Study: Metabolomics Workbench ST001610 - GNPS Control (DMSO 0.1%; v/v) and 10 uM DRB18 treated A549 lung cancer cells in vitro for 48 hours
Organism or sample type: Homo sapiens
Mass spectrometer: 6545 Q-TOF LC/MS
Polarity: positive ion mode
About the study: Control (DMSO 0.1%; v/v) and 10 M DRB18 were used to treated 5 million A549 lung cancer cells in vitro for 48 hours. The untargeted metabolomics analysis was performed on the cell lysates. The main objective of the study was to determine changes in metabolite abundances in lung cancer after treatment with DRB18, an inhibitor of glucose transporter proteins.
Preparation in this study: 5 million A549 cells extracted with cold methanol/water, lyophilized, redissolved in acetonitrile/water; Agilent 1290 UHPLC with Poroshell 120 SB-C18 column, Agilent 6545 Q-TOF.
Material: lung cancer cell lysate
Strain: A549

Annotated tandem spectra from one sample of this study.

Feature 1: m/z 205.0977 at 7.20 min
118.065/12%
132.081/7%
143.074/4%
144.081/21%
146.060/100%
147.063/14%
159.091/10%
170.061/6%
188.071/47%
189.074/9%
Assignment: Tryptophan, C11H12N2O2, [M+H]+, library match (level 2). SMILES NC(Cc1c[nH]c2ccccc12)C(=O)O No standard was run, so an isomer is possible. Belongs to Organoheterocyclic compounds > Indoles and derivatives.
Fragment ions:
- 118.065 C8H8N+ (piece *c1c[nH]c2ccccc12)
- 132.081 C9H10N+ (piece *Cc1c[nH]c2ccccc12)
- 144.081 C10H10N+ loss of CH3NO2
- 146.060 C9H8NO+ loss of C2H5NO
- 159.091 C10H11N2+ tryptophan immonium
- 188.071 C11H10NO2+ loss of NH3

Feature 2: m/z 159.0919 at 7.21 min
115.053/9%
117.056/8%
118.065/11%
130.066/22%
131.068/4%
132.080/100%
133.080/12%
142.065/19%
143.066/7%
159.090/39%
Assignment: Ion C10H11N2+, likely [M+H]+ of C10H10N2; structure open. Likely class: Indoles and derivatives.
Structure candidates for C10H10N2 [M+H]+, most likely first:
- 39% 1,2,3,4-tetrahydropyrrolo[2,3-b]indole, c1ccc2c3c([nH]c2c1)NCC3
- 10% 3-(aziridin-2-yl)-1H-indole, c1ccc2c(C3CN3)c[nH]c2c1
- 6% 2-(1H-indol-3-yl)ethanimine, N=CCc1c[nH]c2ccccc12
- 45% none of these
Fragment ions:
- 118.065 C8H8N+ loss of C2H3N
- 132.080 C9H10N+ loss of HCN
- 142.065 C10H8N+ loss of NH3
- 159.090 C10H11N2+ (precursor)

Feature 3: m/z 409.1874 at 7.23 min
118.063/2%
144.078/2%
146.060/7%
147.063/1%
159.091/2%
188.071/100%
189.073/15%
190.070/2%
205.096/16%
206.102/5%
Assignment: Composition C22H25N4O4+; not identified further. Likely class: Indoles and derivatives.
Structure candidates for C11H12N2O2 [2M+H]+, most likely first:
- 30% Tryptophan, NC(Cc1c[nH]c2ccccc12)C(=O)O
- 70% none of these
Fragment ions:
- 146.060 C9H8NO+
- 188.071 C11H10NO2+
- 205.096 C11H13N2O2+

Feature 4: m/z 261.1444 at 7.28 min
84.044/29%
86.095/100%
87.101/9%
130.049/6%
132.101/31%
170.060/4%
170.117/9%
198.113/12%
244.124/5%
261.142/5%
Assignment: Putatively gamma-Glutamylleucine (C11H20N2O5, [M+H]+): CC(C)CC(NC(=O)CCC(N)C(=O)O)C(=O)O Regioisomers cannot be ruled out by MS2. (Carboxylic acids and derivatives).
Fragment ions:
- 84.044 C4H6NO+
- 86.095 C5H12N+
- 130.049 C5H8NO3+
- 132.101 C6H14NO2+
- 170.117 C9H16NO2+ loss of C2H5NO3
- 198.113 C10H16NO3+ loss of CH5NO2
- 261.142 C11H21N2O5+ (precursor)

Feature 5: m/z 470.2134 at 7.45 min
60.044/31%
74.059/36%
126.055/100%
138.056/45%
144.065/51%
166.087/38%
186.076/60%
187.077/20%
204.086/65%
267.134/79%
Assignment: Ion C21H32N3O9+, likely [M+H]+ of C21H31N3O9; structure open. Likely class: Carboxylic acids and derivatives.
Structure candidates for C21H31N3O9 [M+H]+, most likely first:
- 22% CC(=O)NC1C(OC(C)C(N)C(=O)NC(Cc2ccccc2)C(=O)O)OC(CO)C(O)C1O (in silico)
- 78% none of these
Fragment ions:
- 60.044 C2H6NO+
- 74.059 C3H8NO+
- 126.055 C6H8NO2+
- 138.056 C7H8NO2+
- 144.065 C6H10NO3+
- 166.087 C9H12NO2+
- 186.076 C8H12NO4+
- 204.086 C8H14NO5+
- 267.134 C13H19N2O4+

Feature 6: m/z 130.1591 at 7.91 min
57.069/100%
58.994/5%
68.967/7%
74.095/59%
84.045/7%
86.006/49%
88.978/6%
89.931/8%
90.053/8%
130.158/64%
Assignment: Composition C8H20N+; not identified further. Likely class: Organonitrogen compounds.
Fragment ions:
- 57.069 C4H9+ loss of C4H11N
- 74.095 C4H12N+ loss of C4H8
- 130.158 C8H20N+ (precursor)

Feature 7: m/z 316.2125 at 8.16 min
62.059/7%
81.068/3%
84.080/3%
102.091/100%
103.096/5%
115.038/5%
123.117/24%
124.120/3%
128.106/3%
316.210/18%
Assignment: Ion C16H30NO5+, likely [M+H]+ of C16H29NO5; structure open. Likely class: Fatty Acyls.
Structure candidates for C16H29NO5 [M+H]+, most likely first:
- 11% COC(=O)CCC(=O)OCCN1C(C)(C)CC(O)CC1(C)C
- 3% CC1(C)CC(OC(=O)CCCC(=O)O)CC(C)(C)N1CCO (in silico)
- 3% COC(=O)CCC(=O)OC1CC(C)(C)N(CCO)C(C)(C)C1 (in silico)
- 83% none of these
Fragment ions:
- 62.059 C2H8NO+
- 102.091 C5H12NO+
- 115.038 C5H7O3+
- 123.117 C9H15+
- 316.210 C16H30NO5+ (precursor)

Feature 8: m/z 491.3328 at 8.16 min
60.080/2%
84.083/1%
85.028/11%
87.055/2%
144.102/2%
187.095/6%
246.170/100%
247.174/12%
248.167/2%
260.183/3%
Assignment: Unknown.

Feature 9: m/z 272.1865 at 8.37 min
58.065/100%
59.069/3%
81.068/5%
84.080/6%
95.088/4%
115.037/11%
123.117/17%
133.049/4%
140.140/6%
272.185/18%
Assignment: Ion C14H26NO4+, likely [M+H]+ of C14H25NO4; structure open. Likely class: Fatty Acyls.
Structure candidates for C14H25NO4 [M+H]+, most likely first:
- 25% COC(=O)CCC(=O)OC1CC(C)(C)NC(C)(C)C1
- 23% CC1(C)CC(OC(=O)CCCC(=O)O)CC(C)(C)N1
- 4% CC(CC(=O)OC1CC(C)(C)NC(C)(C)C1)C(=O)O
- 48% none of these
Fragment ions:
- 58.065 C3H8N+
- 84.080 C5H10N+
- 123.117 C9H15+
- 272.185 C14H26NO4+ (precursor)

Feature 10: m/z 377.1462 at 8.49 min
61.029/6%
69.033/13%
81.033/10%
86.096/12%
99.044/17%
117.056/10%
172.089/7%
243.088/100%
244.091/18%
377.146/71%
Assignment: C17H20N4O6, [M+H]+: Riboflavin or an isomer (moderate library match). c1(C)cc2nc3c(=O)[nH]c(=O)nc-3n(CC(O)C(O)C(O)CO)c2cc1C. Class: Organoheterocyclic compounds > Pteridines and derivatives.
Fragment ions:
- 61.029 C2H5O2+
- 69.033 C4H5O+
- 81.033 C5H5O+
- 99.044 C5H7O2+
- 243.088 C12H11N4O2+
- 377.146 C17H21N4O6+ (precursor)

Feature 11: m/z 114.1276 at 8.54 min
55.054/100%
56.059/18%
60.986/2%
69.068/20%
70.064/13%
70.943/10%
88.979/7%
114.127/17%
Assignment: Composition C7H16N+; not identified further. Possibly formed in the source.
Fragment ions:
- 55.054 C4H7+ loss of C3H9N
- 70.064 C4H8N+ loss of C3H8
- 114.127 C7H16N+ (precursor)

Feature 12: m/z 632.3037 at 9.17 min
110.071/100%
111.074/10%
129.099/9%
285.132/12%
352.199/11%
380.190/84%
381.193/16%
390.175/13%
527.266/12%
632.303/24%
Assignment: Ion C29H42N7O9+, likely [M+H]+ of C29H41N7O9; structure open.
Fragment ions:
- 110.071 C5H8N3+
- 285.132 C14H21O6+
- 527.266 C22H37N7O8+•
- 632.303 C29H42N7O9+ (precursor)

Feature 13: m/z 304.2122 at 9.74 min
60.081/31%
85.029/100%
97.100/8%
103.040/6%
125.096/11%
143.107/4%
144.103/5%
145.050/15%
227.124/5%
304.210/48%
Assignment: acylcarnitine; CAR 8:0;O; C15H29NO5; [M+H]+.
Fragment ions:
- 60.081 C3H10N+
- 85.029 C4H5O2+
- 125.096 C8H13O+
- 145.050 C6H9O4+
- 304.210 C15H30NO5+ (precursor)

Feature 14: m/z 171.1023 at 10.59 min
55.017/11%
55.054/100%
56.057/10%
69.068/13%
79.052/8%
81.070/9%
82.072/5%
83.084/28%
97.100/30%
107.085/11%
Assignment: Composition C9H15O3+; not identified further. Likely class: Lactones.
Fragment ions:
- 55.017 C3H3O+
- 55.054 C4H7+
- 81.070 C6H9+ loss of C3H6O3
- 97.100 C7H13+ loss of C2H2O3
- 107.085 C8H11+ loss of CH2O2 + H2O

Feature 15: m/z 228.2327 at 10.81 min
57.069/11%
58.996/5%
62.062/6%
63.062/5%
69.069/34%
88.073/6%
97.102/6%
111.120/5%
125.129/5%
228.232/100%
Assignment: Composition C14H30NO+; not identified further.
Fragment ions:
- 57.069 C4H9+
- 69.069 C5H9+
- 97.102 C7H13+
- 228.232 C14H30NO+ (precursor)

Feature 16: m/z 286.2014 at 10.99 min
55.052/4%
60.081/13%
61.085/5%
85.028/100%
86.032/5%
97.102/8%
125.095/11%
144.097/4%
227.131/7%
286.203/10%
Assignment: Composition C15H28NO4+; not identified further. Likely class: Fatty Acyls.
Fragment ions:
- 60.081 C3H10N+
- 85.028 C4H5O2+
- 125.095 C8H13O+
- 286.203 C15H28NO4+ (precursor)

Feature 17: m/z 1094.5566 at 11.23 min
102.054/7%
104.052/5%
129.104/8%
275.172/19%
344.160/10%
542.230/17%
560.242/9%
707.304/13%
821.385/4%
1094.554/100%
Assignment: Unassigned.

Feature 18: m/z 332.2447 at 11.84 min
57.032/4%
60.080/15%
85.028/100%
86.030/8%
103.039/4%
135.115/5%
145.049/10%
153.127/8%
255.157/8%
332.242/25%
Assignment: CAR 10:0;O, C17H33NO5, [M+H]+; acylcarnitine by its class-specific fragments. The places of the oxygens and of any double bond are not determined.
Fragment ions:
- 60.080 C3H10N+
- 85.028 C4H5O2+
- 145.049 C6H9O4+
- 153.127 C10H17O+
- 332.242 C17H34NO5+ (precursor)

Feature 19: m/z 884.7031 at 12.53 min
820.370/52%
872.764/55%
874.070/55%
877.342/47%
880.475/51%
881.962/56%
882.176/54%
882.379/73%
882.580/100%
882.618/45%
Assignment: No annotation.

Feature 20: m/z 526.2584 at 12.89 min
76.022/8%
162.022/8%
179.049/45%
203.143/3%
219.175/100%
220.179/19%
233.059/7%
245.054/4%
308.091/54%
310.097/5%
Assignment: Ion C25H40N3O7S+, likely [M+H]+ of C25H39N3O7S; structure open. Likely class: Carboxylic acids and derivatives.
Structure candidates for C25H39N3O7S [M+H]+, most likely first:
- 30% CC(C)(C)c1cc(CSCC(NC(=O)CCC(N)C(=O)O)C(=O)NCC(=O)O)cc(C(C)(C)C)c1O
- 70% none of these
Fragment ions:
- 76.022 C2H6NS+
- 162.022 C5H8NO3S+
- 219.175 C15H23O+
- 308.091 C10H18N3O6S+
